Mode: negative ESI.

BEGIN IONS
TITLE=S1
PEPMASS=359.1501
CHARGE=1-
341.139 100 C20H21O5- (H2O lost)
172.052 94 C11H8O2-•
187.076 81 C12H11O2- (C8H12O4 lost)
329.139 57 C19H21O5- (CH2O lost)
205.086 45 C12H13O3- (C8H10O3 lost)
190.063 40 C11H10O3-•
359.150 32 precursor
161.060 24 C10H9O2- (C10H14O4 lost)
160.052 21
191.070 21
178.063 15 C10H10O3-•
311.129 14 C19H19O4- (CH4O2 lost)
177.055 13
173.059 13
END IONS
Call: Ion formula C20H23O6-; adduct and structure open. CE 27.5.

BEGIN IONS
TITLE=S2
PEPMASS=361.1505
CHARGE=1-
199.097 100 C10H15O4- (C6H10O5 lost)
111.044 46
181.086 36 C10H13O3- (C6H12O6 lost)
161.045 35
361.150 20 precursor
75.007 17
69.033 16
59.012 11
99.044 10
143.034 10 C6H7O4-
179.055 9 C6H11O6- (C10H14O3 lost)
125.096 9
71.013 8
73.028 8
END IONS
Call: Ion formula C16H25O9-; adduct and structure open. CE 27.5.

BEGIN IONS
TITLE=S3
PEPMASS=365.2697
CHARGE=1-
365.270 100 precursor
199.133 31 C11H19O3- (C11H18O lost)
347.259 4 C22H35O3- (H2O lost)
165.128 3 C11H17O-
181.122 1
200.137 1
155.143 1
71.009 1
59.012 1
END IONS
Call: Ion formula C22H37O4-; adduct and structure open. CE 27.5.

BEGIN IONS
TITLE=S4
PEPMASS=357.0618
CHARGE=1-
325.035 100 C17H9O7- (CH4O lost)
282.017 66
297.041 46 C16H9O6- (C2H4O2 lost)
357.062 44 precursor
266.022 33
254.022 30
226.027 13
281.046 12 C16H9O5- (C2H4O3 lost)
310.012 11
326.039 10
238.027 8
210.032 7
198.032 6
283.021 5
END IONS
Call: Ion formula C18H13O8-; adduct and structure open. CE 27.5.

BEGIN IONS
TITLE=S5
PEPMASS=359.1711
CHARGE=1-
241.144 100 C13H21O4- (C4H6O4 lost)
213.149 34 C12H21O3- (C5H6O5 lost)
211.133 31 C12H19O3- (C5H8O5 lost)
251.129 28 C14H19O4- (C3H8O4 lost)
277.144 11 C16H21O4- (CH6O4 lost)
253.144 11 C14H21O4- (C3H6O4 lost)
259.133 10 C16H19O3- (CH8O5 lost)
223.134 7 C13H19O3- (C4H8O5 lost)
87.008 5
242.147 5
59.013 5
165.128 4 C11H17O- (C6H10O7 lost)
58.005 4
235.134 4
END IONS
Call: Likely formula C17H28O8 ([M-H]-, ion C17H27O8-). CE 27.5.

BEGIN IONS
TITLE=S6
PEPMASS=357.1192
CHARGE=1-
175.024 100 C6H7O6- (C10H14O3 lost)
357.119 51 precursor
115.003 36
151.039 22 C8H7O3-
111.044 21
153.055 20
123.044 16
199.097 15 C10H15O4- (C6H6O5 lost)
87.007 13
71.013 12
68.997 10
181.087 9 C10H13O3- (C6H8O6 lost)
96.992 8 C4HO3-
59.012 7
END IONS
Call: Likely formula C16H22O9 ([M-H]-, ion C16H21O9-). CE 27.5.

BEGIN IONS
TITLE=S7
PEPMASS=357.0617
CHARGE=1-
310.012 100
357.062 90 precursor
325.035 57 C17H9O7- (CH4O lost)
254.022 14
311.017 12
59.013 11
202.998 11
282.017 8
176.011 7
226.027 6
326.039 6
200.011 6
299.020 4
327.052 4 C17H11O7- (CH2O lost)
END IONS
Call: Likely formula C18H14O8 ([M-H]-, ion C18H13O8-). CE 27.5.
Possible structures for C18H14O8 [M-H]- (probability): COc1cc(O)c2c(=O)c3c(oc2c1)C(OC)Oc1c-3ccc(O)c1O (in silico): 7% | COc1cc(O)c2c(=O)c3c(oc2c1)C(O)(OC)Oc1c(O)cccc1-3: 3% | COc1cc(O)c2c(=O)c3c(oc2c1)C(OC)Oc1c(O)ccc(O)c1-3 (in silico): 3% | other: 87%

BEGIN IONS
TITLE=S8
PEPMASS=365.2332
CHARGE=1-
291.197 100 C18H27O3- (C3H6O2 lost)
111.080 9
292.200 9
195.138 6 C12H19O2- (C9H14O3 lost)
273.185 4 C18H25O2- (C3H8O3 lost)
59.013 3
247.207 3
177.128 2
167.107 2
END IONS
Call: Ion formula C21H33O5-; adduct and structure open. CE 27.5.

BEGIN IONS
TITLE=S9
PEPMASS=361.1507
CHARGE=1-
199.097 100 C10H15O4- (C6H10O5 lost)
111.044 40
181.086 19 C10H13O3- (C6H12O6 lost)
361.151 11 precursor
161.045 10 C6H9O5-
69.033 9
125.096 6
67.054 6
200.100 5
179.056 5 C6H11O6- (C10H14O3 lost)
75.007 4
57.033 3
169.086 3
143.034 3
END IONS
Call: Likely formula C16H26O9 ([M-H]-, ion C16H25O9-). CE 27.5.

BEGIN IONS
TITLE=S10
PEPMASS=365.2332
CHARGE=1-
291.197 100 C18H27O3- (C3H6O2 lost)
263.202 25 C17H27O2- (C4H6O3 lost)
292.200 9
273.187 4 C18H25O2- (C3H8O3 lost)
264.205 3
365.234 3 precursor
END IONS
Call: Ion formula C21H33O5-; adduct and structure open. Likely class: Fatty Acyls. CE 27.5.

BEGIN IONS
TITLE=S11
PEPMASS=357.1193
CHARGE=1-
175.024 100 C6H7O6- (C10H14O3 lost)
357.119 47 precursor
115.003 41
111.044 21
199.097 17 C10H15O4- (C6H6O5 lost)
87.008 15
71.013 10
68.997 10
181.086 9 C10H13O3- (C6H8O6 lost)
96.992 8
59.012 6
69.033 5
176.028 4
85.028 4
END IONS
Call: Likely formula C16H22O9 ([M-H]-, ion C16H21O9-). CE 27.5.

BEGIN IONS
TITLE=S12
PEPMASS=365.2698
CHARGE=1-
365.270 100 precursor
199.133 16 C11H19O3- (C11H18O lost)
347.259 9 C22H35O3- (H2O lost)
279.197 8 C17H27O3- (C5H10O lost)
85.064 1
165.128 1 C11H17O-
277.217 1 C18H29O2- (C4H8O2 lost)
280.200 1
348.262 1
181.123 1 C11H17O2- (C11H20O2 lost)
200.137 1
363.255 1
59.012 1
155.143 1
END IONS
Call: Ion formula C22H37O4-; adduct and structure open. CE 27.5.

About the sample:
Species named by the depositors: Albizia julibrissin
Mass spectrometer: Q Exactive
Project: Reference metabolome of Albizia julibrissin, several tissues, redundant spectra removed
